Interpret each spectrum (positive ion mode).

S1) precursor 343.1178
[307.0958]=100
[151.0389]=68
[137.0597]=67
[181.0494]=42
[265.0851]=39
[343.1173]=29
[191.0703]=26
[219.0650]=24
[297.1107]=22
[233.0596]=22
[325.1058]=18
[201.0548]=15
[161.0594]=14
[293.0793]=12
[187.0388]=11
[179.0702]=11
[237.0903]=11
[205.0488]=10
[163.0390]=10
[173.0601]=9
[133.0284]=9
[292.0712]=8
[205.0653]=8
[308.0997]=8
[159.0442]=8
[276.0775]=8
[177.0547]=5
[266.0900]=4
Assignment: Composition C19H19O6+; not identified further. Confidence 0.95. Eluted at 3.5 min.
Peak assignments: 133.0284 = C8H5O2+; 137.0597 = C8H9O2+; 151.0389 = C8H7O3+; 159.0442 = C10H7O2+; 161.0594 = C10H9O2+; 163.0390 = C9H7O3+; 173.0601 = C11H9O2+; 177.0547 = C10H9O3+; 179.0702 = C10H11O3+; 181.0494 = C9H9O4+; 187.0388 = C11H7O3+; 191.0703 = C11H11O3+; 201.0548 = C12H9O3+; 205.0488 = C11H9O4+; 205.0653 = C15H9O+; 219.0650 = C12H11O4+; 233.0596 = C16H9O2+; 237.0903 = C16H13O2+; 265.0851 = C17H13O3+ loss of C2H6O3; 307.0958 = C19H15O4+ loss of 2 H2O; 325.1058 = C19H17O5+ loss of H2O; 343.1173 = C19H19O6+ (precursor)

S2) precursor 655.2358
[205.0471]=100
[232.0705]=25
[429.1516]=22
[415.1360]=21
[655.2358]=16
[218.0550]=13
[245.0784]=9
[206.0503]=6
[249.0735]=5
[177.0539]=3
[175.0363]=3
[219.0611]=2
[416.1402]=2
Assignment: Likely formula C32H40O13 ([M+Na]+, ion C32H40NaO13+). Confidence 0.98. Eluted at 3.5 min.
Peak assignments: 205.0471 = C9H10NaO4+; 218.0550 = C10H11NaO4+•; 232.0705 = C11H13NaO4+•; 245.0784 = C12H14NaO4+; 249.0735 = C11H14NaO5+; 415.1360 = C20H24NaO8+; 429.1516 = C21H26NaO8+; 655.2358 = C32H40NaO13+ (precursor)
Possible structures for C32H40O13 [M+Na]+ (probability): COc1cc(C(O)C(CO)Oc2c(OC)cc(C(O)C(CO)Oc3c(OC)cc(C=CCO)cc3OC)cc2OC)ccc1O (in silico) 8%; COc1cc(C(O)C(CO)Oc2c(OC)cc(C=CCO)cc2OC)ccc1OC(CO)C(O)c1cc(OC)c(O)c(OC)c1 (in silico) 3%; other 89%

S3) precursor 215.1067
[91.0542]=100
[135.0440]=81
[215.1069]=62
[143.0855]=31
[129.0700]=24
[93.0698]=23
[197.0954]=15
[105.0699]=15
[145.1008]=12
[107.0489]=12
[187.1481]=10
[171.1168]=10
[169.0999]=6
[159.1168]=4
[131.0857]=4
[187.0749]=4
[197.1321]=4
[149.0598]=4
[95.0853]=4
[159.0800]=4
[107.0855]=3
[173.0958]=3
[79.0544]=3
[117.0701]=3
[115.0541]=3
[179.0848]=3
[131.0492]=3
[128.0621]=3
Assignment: Composition C14H15O2+; not identified further. Confidence 1.00. Eluted at 3.5 min.
Peak assignments: 91.0542 = C7H7+; 93.0698 = C7H9+; 105.0699 = C8H9+; 107.0489 = C7H7O+; 129.0700 = C10H9+ loss of C4H6O2; 131.0857 = C10H11+ loss of C4H4O2; 135.0440 = C8H7O2+ loss of C6H8; 143.0855 = C11H11+ loss of C3H4O2; 145.1008 = C11H13+ loss of C3H2O2; 159.1168 = C12H15+ loss of C2O2; 171.1168 = C13H15+ loss of CO2; 187.0749 = C12H11O2+ loss of C2H4; 197.0954 = C14H13O+ loss of H2O; 215.1069 = C14H15O2+ (precursor)

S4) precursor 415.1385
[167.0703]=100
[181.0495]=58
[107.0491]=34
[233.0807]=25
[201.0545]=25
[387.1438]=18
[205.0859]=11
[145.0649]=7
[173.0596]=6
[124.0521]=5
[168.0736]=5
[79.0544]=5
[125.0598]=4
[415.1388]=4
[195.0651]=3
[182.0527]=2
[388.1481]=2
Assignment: Composition C22H23O8+; not identified further. Confidence 0.99. Eluted at 3.5 min.
Peak assignments: 79.0544 = C6H7+; 107.0491 = C7H7O+; 145.0649 = C10H9O+; 167.0703 = C9H11O3+; 173.0596 = C11H9O2+; 181.0495 = C9H9O4+; 201.0545 = C12H9O3+; 205.0859 = C12H13O3+; 233.0807 = C13H13O4+; 387.1438 = C21H23O7+ loss of CO; 415.1388 = C22H23O8+ (precursor)

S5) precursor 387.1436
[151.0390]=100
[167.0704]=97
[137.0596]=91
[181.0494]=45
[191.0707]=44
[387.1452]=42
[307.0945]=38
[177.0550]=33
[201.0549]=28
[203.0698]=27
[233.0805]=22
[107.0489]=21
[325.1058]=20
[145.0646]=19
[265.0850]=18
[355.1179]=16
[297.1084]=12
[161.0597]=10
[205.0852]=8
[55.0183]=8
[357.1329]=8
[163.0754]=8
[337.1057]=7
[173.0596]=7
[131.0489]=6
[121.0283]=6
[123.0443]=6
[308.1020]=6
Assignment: Composition C21H23O7+; not identified further. Confidence 0.99. Co-elutes with S4, which gives this ion as a fragment: possibly formed in the source. Eluted at 3.6 min.
Peak assignments: 55.0183 = C3H3O+; 107.0489 = C7H7O+; 121.0283 = C7H5O2+; 123.0443 = C7H7O2+; 131.0489 = C9H7O+; 137.0596 = C8H9O2+; 145.0646 = C10H9O+; 151.0390 = C8H7O3+; 161.0597 = C10H9O2+; 163.0754 = C10H11O2+; 167.0704 = C9H11O3+; 173.0596 = C11H9O2+; 177.0550 = C10H9O3+; 181.0494 = C9H9O4+; 191.0707 = C11H11O3+; 201.0549 = C12H9O3+; 203.0698 = C12H11O3+; 205.0852 = C12H13O3+; 233.0805 = C13H13O4+; 265.0850 = C17H13O3+; 325.1058 = C19H17O5+ loss of C2H6O2; 337.1057 = C20H17O5+ loss of CH6O2; 355.1179 = C20H19O6+ loss of CH4O; 357.1329 = C20H21O6+ loss of CH2O; 387.1452 = C21H23O7+ (precursor)

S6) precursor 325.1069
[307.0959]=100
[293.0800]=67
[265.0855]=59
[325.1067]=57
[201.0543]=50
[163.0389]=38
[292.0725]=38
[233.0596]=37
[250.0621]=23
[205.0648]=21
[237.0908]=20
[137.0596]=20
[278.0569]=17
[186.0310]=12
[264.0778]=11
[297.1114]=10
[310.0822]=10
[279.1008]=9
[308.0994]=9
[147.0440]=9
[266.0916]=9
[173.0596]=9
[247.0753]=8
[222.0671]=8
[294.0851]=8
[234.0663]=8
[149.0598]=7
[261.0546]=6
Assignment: Composition C19H17O5+; not identified further. Confidence 1.00. Co-elutes with S1, which gives this ion as a fragment: possibly formed in the source. Eluted at 3.6 min.
Peak assignments: 137.0596 = C8H9O2+; 147.0440 = C9H7O2+; 149.0598 = C9H9O2+; 163.0389 = C9H7O3+; 173.0596 = C11H9O2+; 186.0310 = C11H6O3+•; 201.0543 = C12H9O3+; 205.0648 = C15H9O+; 233.0596 = C16H9O2+ loss of C3H8O3; 237.0908 = C16H13O2+ loss of C3H4O3; 247.0753 = C17H11O2+ loss of C2H6O3; 250.0621 = C16H10O3+•; 261.0546 = C17H9O3+ loss of C2H8O2; 264.0778 = C17H12O3+•; 265.0855 = C17H13O3+ loss of C2H4O2; 278.0569 = C17H10O4+•; 279.1008 = C18H15O3+ loss of CH2O2; 292.0725 = C18H12O4+•; 293.0800 = C18H13O4+ loss of CH4O; 297.1114 = C18H17O4+ loss of CO; 307.0959 = C19H15O4+ loss of H2O; 325.1067 = C19H17O5+ (precursor)

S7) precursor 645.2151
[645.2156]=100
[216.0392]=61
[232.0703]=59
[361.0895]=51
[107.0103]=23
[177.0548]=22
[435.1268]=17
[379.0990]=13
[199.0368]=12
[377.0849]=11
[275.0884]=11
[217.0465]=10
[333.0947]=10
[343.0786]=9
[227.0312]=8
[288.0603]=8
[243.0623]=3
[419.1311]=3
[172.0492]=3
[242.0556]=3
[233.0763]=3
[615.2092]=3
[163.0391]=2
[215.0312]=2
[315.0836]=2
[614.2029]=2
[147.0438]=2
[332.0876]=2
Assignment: Likely formula C30H38O14 ([M+Na]+, ion C30H38NaO14+). Confidence 1.00. Eluted at 3.6 min.
Peak assignments: 107.0103 = C4H4NaO2+; 177.0548 = C10H9O3+; 199.0368 = C10H8NaO3+; 216.0392 = C10H9NaO4+•; 217.0465 = C10H10NaO4+; 227.0312 = C11H8NaO4+; 232.0703 = C11H13NaO4+•; 243.0623 = C12H12NaO4+; 275.0884 = C13H16NaO5+; 288.0603 = C13H13NaO6+•; 333.0947 = C15H18NaO7+; 343.0786 = C16H16NaO7+; 361.0895 = C16H18NaO8+; 377.0849 = C16H18NaO9+; 379.0990 = C16H20NaO9+; 419.1311 = C19H24NaO9+; 645.2156 = C30H38NaO14+ (precursor)

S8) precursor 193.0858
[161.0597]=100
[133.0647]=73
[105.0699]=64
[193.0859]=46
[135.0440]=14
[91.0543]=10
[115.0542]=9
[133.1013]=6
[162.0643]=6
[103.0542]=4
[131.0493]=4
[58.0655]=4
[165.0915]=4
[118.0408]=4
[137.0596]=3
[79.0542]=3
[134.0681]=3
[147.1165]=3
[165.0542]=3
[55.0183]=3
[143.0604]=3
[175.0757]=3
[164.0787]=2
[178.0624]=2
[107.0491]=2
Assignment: Neutral formula C11H14O4 ([M+H-H2O]+); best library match Sinapyl alcohol, SMILES COc1cc(C=CCO)cc(OC)c1O. Belongs to Benzenoids > Phenols. Eluted at 3.6 min.
Peak assignments: 55.0183 = C3H3O+; 79.0542 = C6H7+; 91.0543 = C7H7+ benzyl/tropylium; 103.0542 = C8H7+ loss of C3H6O3; 105.0699 = C8H9+ loss of C3H4O3; 115.0542 = C9H7+ loss of C2H6O3; 131.0493 = C9H7O+ loss of C2H6O2; 133.0647 = C9H9O+ loss of C2H4O2; 135.0440 = C8H7O2+ loss of C3H6O; 137.0596 = C8H9O2+ loss of C3H4O; 161.0597 = C10H9O2+ loss of CH4O; 165.0542 = C9H9O3+ loss of C2H4; 165.0915 = C10H13O2+ loss of CO; 193.0859 = C11H13O3+ (precursor)

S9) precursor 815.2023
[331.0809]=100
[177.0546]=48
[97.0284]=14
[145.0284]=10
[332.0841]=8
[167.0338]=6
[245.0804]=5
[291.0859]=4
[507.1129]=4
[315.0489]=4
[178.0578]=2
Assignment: [M+H]+ of C38H38O20: COc1cc(-c2cc(=O)c3c(O)cc(OC4OC(C(=O)O)C(O)C(O)C4OC4OC(COC(=O)C=Cc5ccc(O)cc5)C(O)C(O)C4O)cc3o2)cc(OC)c1O, or an isomer much like it. Likely class: Flavonoids. Confidence 0.92. Eluted at 3.6 min.
Peak assignments: 97.0284 = C5H5O2+; 145.0284 = C9H5O2+; 167.0338 = C8H7O4+; 177.0546 = C10H9O3+; 245.0804 = C14H13O4+; 291.0859 = C15H15O6+; 331.0809 = C17H15O7+

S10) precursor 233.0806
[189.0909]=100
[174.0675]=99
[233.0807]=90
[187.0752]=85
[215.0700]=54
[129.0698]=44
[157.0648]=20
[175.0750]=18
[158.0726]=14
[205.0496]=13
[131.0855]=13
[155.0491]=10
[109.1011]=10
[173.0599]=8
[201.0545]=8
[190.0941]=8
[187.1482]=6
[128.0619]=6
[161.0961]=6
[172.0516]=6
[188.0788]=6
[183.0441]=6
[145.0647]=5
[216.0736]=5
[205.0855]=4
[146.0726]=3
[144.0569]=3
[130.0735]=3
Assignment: Likely formula C13H12O4 ([M+H]+, ion C13H13O4+). Confidence 0.94. Eluted at 3.6 min.
Peak assignments: 129.0698 = C10H9+; 131.0855 = C10H11+; 145.0647 = C10H9O+ loss of C3H4O3; 155.0491 = C11H7O+ loss of C2H6O3; 157.0648 = C11H9O+ loss of C2H4O3; 158.0726 = C11H10O+•; 161.0961 = C11H13O+ loss of C2O3; 173.0599 = C11H9O2+ loss of C2H4O2; 174.0675 = C11H10O2+•; 175.0750 = C11H11O2+ loss of C2H2O2; 183.0441 = C12H7O2+ loss of CH6O2; 187.0752 = C12H11O2+ loss of CH2O2; 189.0909 = C12H13O2+ loss of CO2; 201.0545 = C12H9O3+ loss of CH4O; 205.0496 = C11H9O4+ loss of C2H4; 215.0700 = C13H11O3+ loss of H2O; 233.0807 = C13H13O4+ (precursor)

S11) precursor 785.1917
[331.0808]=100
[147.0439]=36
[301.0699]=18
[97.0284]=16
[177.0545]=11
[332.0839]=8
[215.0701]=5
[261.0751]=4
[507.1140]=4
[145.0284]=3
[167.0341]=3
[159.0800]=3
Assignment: Likely formula C37H36O19 ([M+H]+, ion C37H37O19+). Likely class: Flavonoids. Confidence 0.91. Eluted at 3.7 min.
Peak assignments: 97.0284 = C5H5O2+; 147.0439 = C9H7O2+; 177.0545 = C10H9O3+; 215.0701 = C13H11O3+; 301.0699 = C16H13O6+; 331.0808 = C17H15O7+

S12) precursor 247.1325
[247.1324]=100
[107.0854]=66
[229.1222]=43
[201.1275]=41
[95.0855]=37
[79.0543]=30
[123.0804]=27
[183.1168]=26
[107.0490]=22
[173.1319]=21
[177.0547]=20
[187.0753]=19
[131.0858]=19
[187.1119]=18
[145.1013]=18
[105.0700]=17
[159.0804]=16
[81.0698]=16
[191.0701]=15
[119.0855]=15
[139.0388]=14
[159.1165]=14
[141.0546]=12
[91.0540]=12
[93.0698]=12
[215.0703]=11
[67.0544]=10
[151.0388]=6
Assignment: Composition C15H19O3+; not identified further. Confidence 1.00. Eluted at 3.7 min.
Peak assignments: 67.0544 = C5H7+; 79.0543 = C6H7+; 81.0698 = C6H9+; 91.0540 = C7H7+; 93.0698 = C7H9+; 95.0855 = C7H11+; 105.0700 = C8H9+; 107.0490 = C7H7O+; 107.0854 = C8H11+; 119.0855 = C9H11+; 123.0804 = C8H11O+; 131.0858 = C10H11+; 139.0388 = C7H7O3+; 141.0546 = C7H9O3+; 145.1013 = C11H13+; 151.0388 = C8H7O3+ loss of C7H12; 159.0804 = C11H11O+ loss of C4H8O2; 159.1165 = C12H15+ loss of C3H4O3; 173.1319 = C13H17+ loss of C2H2O3; 177.0547 = C10H9O3+ loss of C5H10; 183.1168 = C14H15+ loss of CH2O2 + H2O; 187.0753 = C12H11O2+ loss of C3H8O; 187.1119 = C13H15O+ loss of C2H4O2; 191.0701 = C11H11O3+ loss of C4H8; 201.1275 = C14H17O+ loss of CH2O2; 229.1222 = C15H17O2+ loss of H2O; 247.1324 = C15H19O3+ (precursor)

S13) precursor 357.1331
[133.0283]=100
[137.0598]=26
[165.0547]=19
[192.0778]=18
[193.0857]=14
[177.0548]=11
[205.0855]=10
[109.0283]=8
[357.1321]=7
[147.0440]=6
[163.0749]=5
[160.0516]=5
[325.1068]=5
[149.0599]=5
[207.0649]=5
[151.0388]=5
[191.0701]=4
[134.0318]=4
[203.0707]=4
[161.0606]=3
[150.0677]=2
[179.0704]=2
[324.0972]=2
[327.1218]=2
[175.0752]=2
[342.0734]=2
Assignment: Composition C20H21O6+; not identified further. Confidence 0.98. Eluted at 3.7 min.
Peak assignments: 109.0283 = C6H5O2+; 133.0283 = C8H5O2+; 137.0598 = C8H9O2+; 147.0440 = C9H7O2+; 149.0599 = C9H9O2+; 151.0388 = C8H7O3+; 163.0749 = C10H11O2+; 165.0547 = C9H9O3+; 177.0548 = C10H9O3+; 191.0701 = C11H11O3+; 192.0778 = C11H12O3+•; 193.0857 = C11H13O3+; 205.0855 = C12H13O3+; 207.0649 = C11H11O4+; 325.1068 = C19H17O5+ loss of CH4O; 357.1321 = C20H21O6+ (precursor)

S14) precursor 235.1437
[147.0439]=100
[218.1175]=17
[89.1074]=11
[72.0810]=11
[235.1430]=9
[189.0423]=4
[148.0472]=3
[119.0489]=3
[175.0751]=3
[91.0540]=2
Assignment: Level 3: C13H18N2O2 | [M+H]+ | Coumaroyl putrescin or isomer | NCCCCNC(=O)C=Cc1ccc(O)cc1. Belongs to Phenylpropanoids and polyketides > Cinnamic acids and derivatives. Eluted at 3.7 min.
Peak assignments: 89.1074 = C4H13N2+; 91.0540 = C7H7+; 119.0489 = C8H7O+; 147.0439 = C9H7O2+ loss of C4H12N2; 218.1175 = C13H16NO2+ loss of NH3; 235.1430 = C13H19N2O2+ (precursor)

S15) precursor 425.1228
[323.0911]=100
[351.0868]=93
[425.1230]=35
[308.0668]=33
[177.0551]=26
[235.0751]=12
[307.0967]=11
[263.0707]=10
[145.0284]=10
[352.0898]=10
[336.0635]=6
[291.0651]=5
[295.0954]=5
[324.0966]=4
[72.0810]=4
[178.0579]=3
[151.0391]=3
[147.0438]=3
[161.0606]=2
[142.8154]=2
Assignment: Composition C23H21O8+; not identified further. Confidence 0.99. Eluted at 3.8 min.
Peak assignments: 145.0284 = C9H5O2+; 177.0551 = C10H9O3+; 235.0751 = C16H11O2+; 263.0707 = C17H11O3+; 291.0651 = C18H11O4+; 295.0954 = C18H15O4+; 307.0967 = C19H15O4+; 308.0668 = C18H12O5+•; 323.0911 = C19H15O5+; 351.0868 = C20H15O6+ loss of C3H6O2; 425.1230 = C23H21O8+ (precursor)

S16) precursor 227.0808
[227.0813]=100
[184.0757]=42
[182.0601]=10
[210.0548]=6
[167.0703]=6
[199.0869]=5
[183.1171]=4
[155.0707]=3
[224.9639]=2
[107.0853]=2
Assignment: Formula only (level 4): C13H10N2O2, [M+H]+. Eluted at 3.8 min.
Peak assignments: 182.0601 = C12H8NO+ loss of CH3NO; 184.0757 = C12H10NO+ loss of HNCO; 199.0869 = C12H11N2O+ loss of CO; 210.0548 = C13H8NO2+ loss of NH3; 227.0813 = C13H11N2O2+ (precursor)

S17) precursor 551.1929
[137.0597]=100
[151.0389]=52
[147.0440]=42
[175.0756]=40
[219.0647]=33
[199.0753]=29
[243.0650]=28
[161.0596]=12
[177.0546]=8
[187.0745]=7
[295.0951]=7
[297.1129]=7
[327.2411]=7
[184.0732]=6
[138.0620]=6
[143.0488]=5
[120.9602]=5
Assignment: Likely formula C30H30O10 ([M+H]+, ion C30H31O10+). Confidence 0.95. Eluted at 3.8 min.
Peak assignments: 137.0597 = C8H9O2+; 143.0488 = C10H7O+; 147.0440 = C9H7O2+; 151.0389 = C8H7O3+; 161.0596 = C10H9O2+; 175.0756 = C11H11O2+; 177.0546 = C10H9O3+; 187.0745 = C12H11O2+; 199.0753 = C13H11O2+; 219.0647 = C12H11O4+; 243.0650 = C14H11O4+; 297.1129 = C18H17O4+

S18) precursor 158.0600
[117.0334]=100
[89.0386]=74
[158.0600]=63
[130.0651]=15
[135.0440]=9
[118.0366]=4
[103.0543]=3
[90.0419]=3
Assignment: Composition C10H8NO+; not identified further. Confidence 0.98. Eluted at 3.8 min.
Peak assignments: 89.0386 = C7H5+ loss of C3H3NO; 117.0334 = C8H5O+ loss of C2H3N; 130.0651 = C9H8N+ loss of CO; 158.0600 = C10H8NO+ (precursor)

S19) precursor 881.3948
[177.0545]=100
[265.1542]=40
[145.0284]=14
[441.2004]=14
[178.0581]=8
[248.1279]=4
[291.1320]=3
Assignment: Composition C48H57N4O12+; not identified further. Likely class: Cinnamic acids and derivatives. Confidence 0.97. Eluted at 3.8 min.
Peak assignments: 145.0284 = C9H5O2+; 177.0545 = C10H9O3+; 248.1279 = C14H18NO3+; 265.1542 = C14H21N2O3+; 441.2004 = C24H29N2O6+
Possible structures for C24H28N2O6 [2M+H]+ (probability): Diferuloyl putrescine, COc1cc(C=CC(=O)NCCCCNC(=O)C=Cc2ccc(O)c(OC)c2)ccc1O 30%; other 70%

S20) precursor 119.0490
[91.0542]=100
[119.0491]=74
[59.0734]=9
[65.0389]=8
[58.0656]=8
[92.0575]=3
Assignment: Composition C8H7O+; not identified further. Confidence 1.00. Eluted at 3.8 min.
Peak assignments: 65.0389 = C5H5+ loss of C3H2O; 91.0542 = C7H7+ loss of CO; 119.0491 = C8H7O+ (precursor)
Possible structures (probability): Phenylacetic acid, O=C(O)Cc1ccccc1 as [M+H-H2O]+ 18%; Benzofuran, c1ccc2occc2c1 as [M+H]+ 7%; 2-[(E)-but-1-en-3-ynyl]furan, C#CC=Cc1ccco1 as [M+H]+ 4%; other 71%

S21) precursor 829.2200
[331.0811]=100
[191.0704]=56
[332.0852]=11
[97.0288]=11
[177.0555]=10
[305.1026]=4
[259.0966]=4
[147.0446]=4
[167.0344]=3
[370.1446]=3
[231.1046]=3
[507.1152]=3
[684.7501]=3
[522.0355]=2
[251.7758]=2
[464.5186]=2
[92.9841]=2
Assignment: Composition C39H41O20+; not identified further. Likely class: Flavonoids. Confidence 0.94. Eluted at 3.9 min.
Peak assignments: 97.0288 = C5H5O2+; 177.0555 = C10H9O3+; 191.0704 = C11H11O3+; 305.1026 = C16H17O6+; 331.0811 = C17H15O7+

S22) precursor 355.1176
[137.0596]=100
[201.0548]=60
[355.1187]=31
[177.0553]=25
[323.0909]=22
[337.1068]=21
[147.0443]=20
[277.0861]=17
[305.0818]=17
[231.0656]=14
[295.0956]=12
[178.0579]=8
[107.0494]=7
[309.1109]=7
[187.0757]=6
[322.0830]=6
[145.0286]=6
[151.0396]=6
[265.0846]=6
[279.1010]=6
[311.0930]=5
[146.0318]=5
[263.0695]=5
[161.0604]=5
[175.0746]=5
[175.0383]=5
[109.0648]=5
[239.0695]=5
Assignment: Composition C20H19O6+; not identified further. Confidence 1.00. Eluted at 3.9 min.
Peak assignments: 107.0494 = C7H7O+; 109.0648 = C7H9O+; 137.0596 = C8H9O2+; 145.0286 = C9H5O2+; 147.0443 = C9H7O2+; 151.0396 = C8H7O3+; 161.0604 = C10H9O2+; 175.0383 = C10H7O3+; 175.0746 = C11H11O2+; 177.0553 = C10H9O3+; 187.0757 = C12H11O2+; 201.0548 = C12H9O3+; 231.0656 = C13H11O4+; 239.0695 = C15H11O3+; 263.0695 = C17H11O3+ loss of C3H8O3; 277.0861 = C18H13O3+ loss of C2H6O3; 279.1010 = C18H15O3+ loss of C2H4O3; 295.0956 = C18H15O4+ loss of C2H4O2; 305.0818 = C19H13O4+ loss of CH6O2; 309.1109 = C19H17O4+ loss of CH2O2; 323.0909 = C19H15O5+ loss of CH4O; 337.1068 = C20H17O5+ loss of H2O; 355.1187 = C20H19O6+ (precursor)

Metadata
Source given for the study: C57BL/6N
Instrument: Q Exactive
Preparation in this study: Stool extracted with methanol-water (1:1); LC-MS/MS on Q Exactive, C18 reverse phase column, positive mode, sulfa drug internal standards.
This injection: method: C18 reverse phase, positive mode, Q Exactive; latitude and longitude as deposited: 42.06 N, 87.67 W; material: rodent bedding; extract: methanol-water (1:1); time: pre sleep deprivation
Data set: ONR Primary - Stool
Keywords: sleep, GNPS, ONR, Stool, Metabolomics
MassIVE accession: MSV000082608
